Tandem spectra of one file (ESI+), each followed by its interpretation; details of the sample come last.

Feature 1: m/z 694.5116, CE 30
307.264|1000[C20H35O2+] 89.060|126[C4H9O2+] 133.086|94[C6H13O3+] 81.070|58[C6H9+] 95.086|57[C7H11+] 109.101|33 121.102|26 151.148|23 177.112|20
What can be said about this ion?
Likely formula C36H68O11 ([M+NH4]+, ion C36H72NO11+). Class: Fatty Acyls. (p = 0.91).
Possible structures for C36H68O11 [M+NH4]+ (probability): CCCCCC=CCC=CCCCCCCCC(=O)OCCOCCOCCOCCOCCOCCOCCOCCOCCO (in silico) 0.22; something else 0.78

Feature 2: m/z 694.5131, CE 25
307.264|1000[C20H35O2+] 133.086|116[C6H13O3+] 89.060|109[C4H9O2+] 81.070|47[C6H9+] 678.993|41 95.086|40 623.489|38 109.101|37 324.755|35 294.182|34
Which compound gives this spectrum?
Likely formula C36H68O11 ([M+NH4]+, ion C36H72NO11+). Class: Fatty Acyls. (p = 0.90).
Possible structures for C36H68O11 [M+NH4]+ (probability): CCCCCC=CCC=CCCCCCCCC(=O)OCCOCCOCCOCCOCCOCCOCCOCCOCCO (in silico) 0.22; something else 0.78

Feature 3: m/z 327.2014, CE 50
89.060|1000[C4H9O2+ from *CCOCCO] 87.988|80 184.889|68 87.044|67[C4H7O2+] 90.977|60 233.037|39 212.879|36 159.796|36 133.086|34 123.036|33
Identity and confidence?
[M+H]+ of C14H30O8: heptaethylene glycol, OCCOCCOCCOCCOCCOCCOCCO. Class: Organooxygen compounds. (p = 0.95).
Possible structures for C14H30O8 [M+H]+ (probability): heptaethylene glycol, OCCOCCOCCOCCOCCOCCOCCO 0.95; something else 0.05

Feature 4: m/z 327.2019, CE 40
89.060|1000[C4H9O2+ from *CCOCCO] 133.086|99[C6H13O3+ from *CCOCCOCCO] 130.087|69 190.853|64 213.869|53 87.044|41[C4H7O2+] 280.848|25 235.896|24 234.902|23 73.065|21
Best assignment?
[M+H]+ of C14H30O8: heptaethylene glycol, OCCOCCOCCOCCOCCOCCOCCO. Class: Organooxygen compounds. (p = 0.93).
Possible structures for C14H30O8 [M+H]+ (probability): heptaethylene glycol, OCCOCCOCCOCCOCCOCCOCCO 0.93; something else 0.07

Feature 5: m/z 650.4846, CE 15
307.264|1000[C20H35O2+] 633.459|122[C34H65O10+ (NH3 lost)] 650.485|105[C34H68NO10+ (precursor)] 177.112|81 133.086|42 351.290|35 110.072|35 239.040|35 301.735|34 184.053|21
Annotation?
Likely formula C34H64O10 ([M+NH4]+, ion C34H68NO10+). (p = 0.79).
Possible structures for C34H64O10 [M+NH4]+ (probability): CCCCCC=CCC=CCCCCCCCC(=O)OCCOCCOCCOCCOCCOCCOCCOCCO (in silico) 0.19; something else 0.81

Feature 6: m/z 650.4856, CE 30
307.264|1000[C20H35O2+] 89.060|96 133.086|93 95.086|50[C7H11+] 123.117|24 109.101|24 289.253|21
Annotation?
Likely formula C34H64O10 ([M+NH4]+, ion C34H68NO10+). Class: Fatty Acyls. (p = 0.91).
Possible structures for C34H64O10 [M+NH4]+ (probability): CCCCCC=CCC=CCCCCCCCC(=O)OCCOCCOCCOCCOCCOCCOCCOCCO (in silico) 0.19; something else 0.81

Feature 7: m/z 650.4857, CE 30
307.264|1000[C20H35O2+] 89.060|106 133.086|50 95.086|48[C7H11+] 81.070|42[C6H9+] 547.637|24 177.112|22 332.791|21 302.803|20
Best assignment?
Likely formula C34H64O10 ([M+NH4]+, ion C34H68NO10+). Class: Fatty Acyls. (p = 0.92).
Possible structures for C34H64O10 [M+NH4]+ (probability): CCCCCC=CCC=CCCCCCCCC(=O)OCCOCCOCCOCCOCCOCCOCCOCCO (in silico) 0.19; something else 0.81

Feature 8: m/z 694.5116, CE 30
307.264|1000[C20H35O2+] 89.060|145[C4H9O2+] 133.086|97[C6H13O3+] 81.070|59[C6H9+] 95.086|47[C7H11+] 109.101|34 177.112|31 289.254|29 87.044|23 488.272|23
What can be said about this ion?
Likely formula C36H68O11 ([M+NH4]+, ion C36H72NO11+). Class: Fatty Acyls. (p = 0.90).
Possible structures for C36H68O11 [M+NH4]+ (probability): CCCCCC=CCC=CCCCCCCCC(=O)OCCOCCOCCOCCOCCOCCOCCOCCOCCO (in silico) 0.22; something else 0.78

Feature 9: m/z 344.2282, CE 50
89.060|1000[C4H9O2+ from *CCOCCO] 133.086|85[C6H13O3+ from *CCOCCOCCO] 130.086|74 87.044|55[C4H7O2+] 196.029|50 178.229|44 173.014|36 90.977|30 206.853|29 219.838|29
What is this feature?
[M+NH4]+ of C14H30O8: heptaethylene glycol, OCCOCCOCCOCCOCCOCCOCCO. Class: Organooxygen compounds. (p = 0.98).
Possible structures for C14H30O8 [M+NH4]+ (probability): heptaethylene glycol, OCCOCCOCCOCCOCCOCCOCCO 0.98; something else 0.02

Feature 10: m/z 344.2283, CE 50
89.060|1000[C4H9O2+ from *CCOCCO] 130.086|55 133.086|54[C6H13O3+ from *CCOCCOCCO] 87.044|48[C4H7O2+] 80.948|40 230.924|31 115.056|31 112.057|31 173.013|31 196.029|26
Which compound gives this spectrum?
[M+NH4]+ of C14H30O8: heptaethylene glycol, OCCOCCOCCOCCOCCOCCOCCO. Class: Organooxygen compounds. (p = 0.97).
Possible structures for C14H30O8 [M+NH4]+ (probability): heptaethylene glycol, OCCOCCOCCOCCOCCOCCOCCO 0.97; something else 0.03

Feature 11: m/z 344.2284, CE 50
89.060|1000[C4H9O2+ from *CCOCCO] 133.086|77[C6H13O3+ from *CCOCCOCCO] 130.086|60 115.056|45 87.044|39 196.029|34 308.193|30 236.840|29 192.806|26 82.945|25
Identity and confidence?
[M+NH4]+ of C14H30O8: heptaethylene glycol, OCCOCCOCCOCCOCCOCCOCCO. Class: Organooxygen compounds. (p = 0.97).
Possible structures for C14H30O8 [M+NH4]+ (probability): heptaethylene glycol, OCCOCCOCCOCCOCCOCCOCCO 0.97; something else 0.03

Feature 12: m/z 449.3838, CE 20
89.060|1000 131.107|322[C7H15O2+] 257.249|273[C16H33O2+] 57.070|267[C4H9+] 85.101|239[C6H13+] 71.086|223[C5H11+] 315.290|185[C19H39O3+] 97.101|84[C7H13+] 87.044|80[C4H7O2+] 177.112|78
What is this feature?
The ion is C25H53O6+. This ion alone may not settle the call. (p = 0.94).

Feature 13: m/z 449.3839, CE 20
89.060|1000 131.107|274[C7H15O2+] 57.070|261[C4H9+] 257.248|246[C16H33O2+] 85.101|209[C6H13+] 71.086|202[C5H11+] 315.290|196[C19H39O3+] 87.044|82[C4H7O2+] 147.102|66[C7H15O3+] 195.123|55[C8H19O5+]
What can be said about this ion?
The ion is C25H53O6+. This ion alone may not settle the call. (p = 0.94).

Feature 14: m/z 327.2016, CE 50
89.060|1000[C4H9O2+ from *CCOCCO] 87.044|58[C4H7O2+] 184.889|45 90.977|41 190.852|38 80.948|36 133.086|32 117.934|32 278.996|32 251.176|31
Annotation?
[M+H]+ of C14H30O8: heptaethylene glycol, OCCOCCOCCOCCOCCOCCOCCO. Class: Organooxygen compounds. (p = 0.94).
Possible structures for C14H30O8 [M+H]+ (probability): heptaethylene glycol, OCCOCCOCCOCCOCCOCCOCCO 0.94; something else 0.06

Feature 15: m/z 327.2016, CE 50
89.060|1000[C4H9O2+ from *CCOCCO] 184.889|66 90.977|62 87.988|59 130.086|58 87.044|44[C4H7O2+] 133.086|38 95.049|35 152.062|33 235.894|31
Identity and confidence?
[M+H]+ of C14H30O8: heptaethylene glycol, OCCOCCOCCOCCOCCOCCOCCO. Class: Organooxygen compounds. (p = 0.93).
Possible structures for C14H30O8 [M+H]+ (probability): heptaethylene glycol, OCCOCCOCCOCCOCCOCCOCCO 0.93; something else 0.07

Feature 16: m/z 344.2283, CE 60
89.060|1000[C4H9O2+] 246.865|67 197.913|67 173.013|56 80.948|55 333.883|55 89.950|53 241.202|50 314.073|43 284.949|37
What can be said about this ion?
The ion is C14H34NO8+. This ion alone may not settle the call. (p = 0.93).

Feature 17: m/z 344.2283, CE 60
89.060|1000[C4H9O2+] 115.056|173 80.948|101 173.013|69 207.908|62 197.912|62 87.044|50[C4H7O2+] 75.048|37
Identity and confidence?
The ion is C14H34NO8+. This ion alone may not settle the call. (p = 0.93).

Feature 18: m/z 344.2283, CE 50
89.060|1000[C4H9O2+] 130.086|70 80.948|70 133.086|56[C6H13O3+] 173.014|47 82.945|42 77.882|37 109.986|35 340.948|34 181.090|34
What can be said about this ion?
The ion is C14H34NO8+. This ion alone may not settle the call. (p = 0.93).

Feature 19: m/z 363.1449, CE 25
159.117|1000[C12H15+] 141.019|70[C6H5O4+] 345.207|56 117.070|27
What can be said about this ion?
The ion is C19H23O7+. (p = 0.99).

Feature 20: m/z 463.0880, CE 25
287.056|1000[C15H11O6+] 390.110|47 113.023|34[C5H5O3+] 85.029|32[C4H5O2+] 267.059|31 403.092|25 439.843|21
Annotation?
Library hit: Kaempferol 3-glucuronide; C21H18O12; [M+H]+; O=C(O)C1OC(Oc2c(-c3ccc(O)cc3)oc3cc(O)cc(O)c3c2=O)C(O)C(O)C1O. Isomers are not excluded. Belongs to Flavonoids. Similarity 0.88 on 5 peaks.

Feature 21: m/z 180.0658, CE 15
105.034|1000[C7H5O+ (C2H5NO2 lost)] 180.066|47[C9H10NO3+ (precursor)] 139.988|24
Best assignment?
The ion is C9H10NO3+. (p = 1.00).

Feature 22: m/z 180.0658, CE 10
105.034|1000[C7H5O+ (C2H5NO2 lost)] 180.066|183[C9H10NO3+ (precursor)] 139.988|45
Best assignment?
The ion is C9H10NO3+. (p = 1.00).

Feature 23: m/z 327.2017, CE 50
89.060|1000[C4H9O2+ from *CCOCCO] 130.086|98 87.988|83 190.852|64 90.977|63 184.889|51 199.842|50 251.089|46 252.911|45 54.057|45
Which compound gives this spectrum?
[M+H]+ of C14H30O8: heptaethylene glycol, OCCOCCOCCOCCOCCOCCOCCO. Class: Organooxygen compounds. (p = 1.00).
Possible structures for C14H30O8 [M+H]+ (probability): heptaethylene glycol, OCCOCCOCCOCCOCCOCCOCCO 1.00; something else 0.00

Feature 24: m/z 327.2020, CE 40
89.060|1000[C4H9O2+ from *CCOCCO] 133.086|139[C6H13O3+ from *CCOCCOCCO] 190.853|104 235.896|60 234.900|36 87.044|31 240.874|28 271.767|27 206.929|25 230.889|24
Annotation?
[M+H]+ of C14H30O8: heptaethylene glycol, OCCOCCOCCOCCOCCOCCOCCO. Class: Organooxygen compounds. (p = 0.94).
Possible structures for C14H30O8 [M+H]+ (probability): heptaethylene glycol, OCCOCCOCCOCCOCCOCCOCCO 0.94; something else 0.06

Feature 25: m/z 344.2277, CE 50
89.060|1000[C4H9O2+ from *CCOCCO] 133.085|58[C6H13O3+ from *CCOCCOCCO] 115.056|47 87.044|37 269.897|27 100.076|26 297.107|25 173.014|24 130.086|22 80.948|21
Annotation?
[M+NH4]+ of C14H30O8: heptaethylene glycol, OCCOCCOCCOCCOCCOCCOCCO. Class: Organooxygen compounds. (p = 0.97).
Possible structures for C14H30O8 [M+NH4]+ (probability): heptaethylene glycol, OCCOCCOCCOCCOCCOCCOCCO 0.97; something else 0.03

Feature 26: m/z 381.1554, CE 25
177.128|1000[C12H17O+] 159.117|968[C12H15+] 205.123|188[C13H17O2+] 194.977|97 141.019|85[C6H5O4+] 163.076|82[C10H11O2+] 236.061|73 147.081|64[C10H11O+] 299.129|52 254.072|50
Annotation?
The ion is C19H25O8+. (p = 0.96).

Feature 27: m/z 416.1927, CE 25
205.123|1000[C13H17O2+] 159.117|360[C12H15+] 147.081|90[C10H11O+] 240.160|61[C13H22NO3+] 141.019|56[C6H5O4+] 187.112|55[C13H15O+] 163.076|46[C10H11O2+] 222.149|37 317.139|33 363.144|30
Best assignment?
Likely formula C19H26O9 ([M+NH4]+, ion C19H30NO9+). (p = 0.96).

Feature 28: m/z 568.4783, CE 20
301.274|1000[C18H37O3+] 257.248|305[C16H33O2+] 213.222|232[C14H29O+] 175.133|193[C9H19O3+] 85.101|187[C6H13+] 89.060|172 117.091|156[C6H13O2+] 359.315|141 97.101|133[C7H13+] 57.070|127[C4H9+]
Identity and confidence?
Likely formula C30H62O8 ([M+NH4]+, ion C30H66NO8+). Class: Organooxygen compounds. (p = 0.98).
Possible structures for C30H62O8 [M+NH4]+ (probability): CCCCCCCCCCCCOCCOCCOCCOC(C)COC(C)COC(C)COC(C)CO (in silico) 0.14; CCCCCCCCCCCCOCCOCCOCCOCC(C)OCC(C)OCC(C)OCC(C)O (in silico) 0.03; something else 0.83

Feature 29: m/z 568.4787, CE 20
301.274|1000[C18H37O3+] 257.248|333[C16H33O2+] 213.222|252[C14H29O+] 89.060|173 175.133|172[C9H19O3+] 71.086|165[C5H11+] 85.101|156[C6H13+] 57.070|146[C4H9+] 99.117|128[C7H15+] 117.091|115[C6H13O2+]
What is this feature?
Likely formula C30H62O8 ([M+NH4]+, ion C30H66NO8+). Class: Organooxygen compounds. (p = 0.99).
Possible structures for C30H62O8 [M+NH4]+ (probability): CCCCCCCCCCCCOCCOCCOCCOC(C)COC(C)COC(C)COC(C)CO (in silico) 0.14; CCCCCCCCCCCCOCCOCCOCCOCC(C)OCC(C)OCC(C)OCC(C)O (in silico) 0.03; something else 0.83

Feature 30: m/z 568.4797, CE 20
301.274|1000[C18H37O3+] 213.221|257[C14H29O+] 257.248|246[C16H33O2+] 175.133|228[C9H19O3+] 85.101|191[C6H13+] 89.060|186 97.102|172[C7H13+] 117.091|171[C6H13O2+] 71.086|138[C5H11+] 551.453|136[C30H63O8+ (NH3 lost)]
Identity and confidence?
Likely formula C30H62O8 ([M+NH4]+, ion C30H66NO8+). Class: Organooxygen compounds. (p = 0.98).
Possible structures for C30H62O8 [M+NH4]+ (probability): CCCCCCCCCCCCOCCOCCOCCOC(C)COC(C)COC(C)COC(C)CO (in silico) 0.14; CCCCCCCCCCCCOCCOCCOCCOCC(C)OCC(C)OCC(C)OCC(C)O (in silico) 0.03; something else 0.83

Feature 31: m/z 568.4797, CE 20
301.274|1000[C18H37O3+] 257.248|271[C16H33O2+] 117.091|265[C6H13O2+] 89.060|221 213.222|221[C14H29O+] 175.133|205[C9H19O3+] 85.102|198[C6H13+] 111.117|156[C8H15+] 71.086|150[C5H11+] 97.101|143[C7H13+]
Identity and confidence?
Likely formula C30H62O8 ([M+NH4]+, ion C30H66NO8+). Class: Organooxygen compounds. (p = 0.98).
Possible structures for C30H62O8 [M+NH4]+ (probability): CCCCCCCCCCCCOCCOCCOCCOC(C)COC(C)COC(C)COC(C)CO (in silico) 0.14; CCCCCCCCCCCCOCCOCCOCCOCC(C)OCC(C)OCC(C)OCC(C)O (in silico) 0.03; something else 0.83

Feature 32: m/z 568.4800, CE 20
301.274|1000[C18H37O3+] 257.248|271[C16H33O2+] 175.133|243[C9H19O3+] 213.222|217[C14H29O+] 57.070|191[C4H9+] 89.060|177 71.086|171[C5H11+] 117.091|170[C6H13O2+] 551.454|156[C30H63O8+ (NH3 lost)] 85.101|139[C6H13+]
Identity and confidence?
Likely formula C30H62O8 ([M+NH4]+, ion C30H66NO8+). Class: Organooxygen compounds. (p = 0.98).
Possible structures for C30H62O8 [M+NH4]+ (probability): CCCCCCCCCCCCOCCOCCOCCOC(C)COC(C)COC(C)COC(C)CO (in silico) 0.14; CCCCCCCCCCCCOCCOCCOCCOCC(C)OCC(C)OCC(C)OCC(C)O (in silico) 0.03; something else 0.83

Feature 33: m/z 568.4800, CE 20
301.274|1000[C18H37O3+] 257.248|292[C16H33O2+] 175.133|232[C9H19O3+] 213.222|200[C14H29O+] 71.086|188[C5H11+] 85.102|188[C6H13+] 89.060|182 117.091|160[C6H13O2+] 551.454|132[C30H63O8+ (NH3 lost)] 97.101|122[C7H13+]
What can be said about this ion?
Likely formula C30H62O8 ([M+NH4]+, ion C30H66NO8+). Class: Organooxygen compounds. (p = 0.98).
Possible structures for C30H62O8 [M+NH4]+ (probability): CCCCCCCCCCCCOCCOCCOCCOC(C)COC(C)COC(C)COC(C)CO (in silico) 0.14; CCCCCCCCCCCCOCCOCCOCCOCC(C)OCC(C)OCC(C)OCC(C)O (in silico) 0.03; something else 0.83

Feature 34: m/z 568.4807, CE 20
301.274|1000[C18H37O3+] 257.248|281[C16H33O2+] 213.222|248[C14H29O+] 85.102|234[C6H13+] 89.060|213 111.117|186[C8H15+] 175.133|181[C9H19O3+] 71.086|178[C5H11+] 57.070|168[C4H9+] 551.452|164[C30H63O8+ (NH3 lost)]
What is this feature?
Likely formula C30H62O8 ([M+NH4]+, ion C30H66NO8+). Class: Organooxygen compounds. (p = 0.98).
Possible structures for C30H62O8 [M+NH4]+ (probability): CCCCCCCCCCCCOCCOCCOCCOC(C)COC(C)COC(C)COC(C)CO (in silico) 0.14; CCCCCCCCCCCCOCCOCCOCCOCC(C)OCC(C)OCC(C)OCC(C)O (in silico) 0.03; something else 0.83

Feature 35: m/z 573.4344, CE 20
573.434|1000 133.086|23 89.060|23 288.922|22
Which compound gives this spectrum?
Likely formula C30H62O8 ([M+Na]+, ion C30H62NaO8+). Class: Organooxygen compounds. This ion alone may not settle the call. (p = 0.92).

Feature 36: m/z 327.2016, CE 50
89.060|1000[C4H9O2+ from *CCOCCO] 87.988|85 87.044|80[C4H7O2+] 184.889|76 130.086|62 90.977|50 133.085|44[C6H13O3+ from *CCOCCOCCO] 142.998|42 171.863|40 166.020|38
What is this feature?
[M+H]+ of C14H30O8: heptaethylene glycol, OCCOCCOCCOCCOCCOCCOCCO. Class: Organooxygen compounds. (p = 0.93).
Possible structures for C14H30O8 [M+H]+ (probability): heptaethylene glycol, OCCOCCOCCOCCOCCOCCOCCO 0.93; something else 0.07

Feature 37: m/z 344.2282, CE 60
89.060|1000[C4H9O2+ from *CCOCCO] 130.086|65 230.925|53 87.044|47[C4H7O2+] 71.049|38 173.013|36 57.010|36 335.818|36 288.701|35 280.822|30
Identity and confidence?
[M+NH4]+ of C14H30O8: heptaethylene glycol, OCCOCCOCCOCCOCCOCCOCCO. Class: Organooxygen compounds. (p = 0.97).
Possible structures for C14H30O8 [M+NH4]+ (probability): heptaethylene glycol, OCCOCCOCCOCCOCCOCCOCCO 0.97; something else 0.03

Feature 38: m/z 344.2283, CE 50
89.060|1000[C4H9O2+ from *CCOCCO] 133.086|51[C6H13O3+ from *CCOCCOCCO] 130.086|44 87.044|41[C4H7O2+] 196.029|34 207.897|30 287.771|23 321.096|22 228.998|22 214.827|22
Annotation?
[M+NH4]+ of C14H30O8: heptaethylene glycol, OCCOCCOCCOCCOCCOCCOCCO. Class: Organooxygen compounds. (p = 0.96).
Possible structures for C14H30O8 [M+NH4]+ (probability): heptaethylene glycol, OCCOCCOCCOCCOCCOCCOCCO 0.96; something else 0.04

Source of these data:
Organism listed for the study: Homo sapiens
Title: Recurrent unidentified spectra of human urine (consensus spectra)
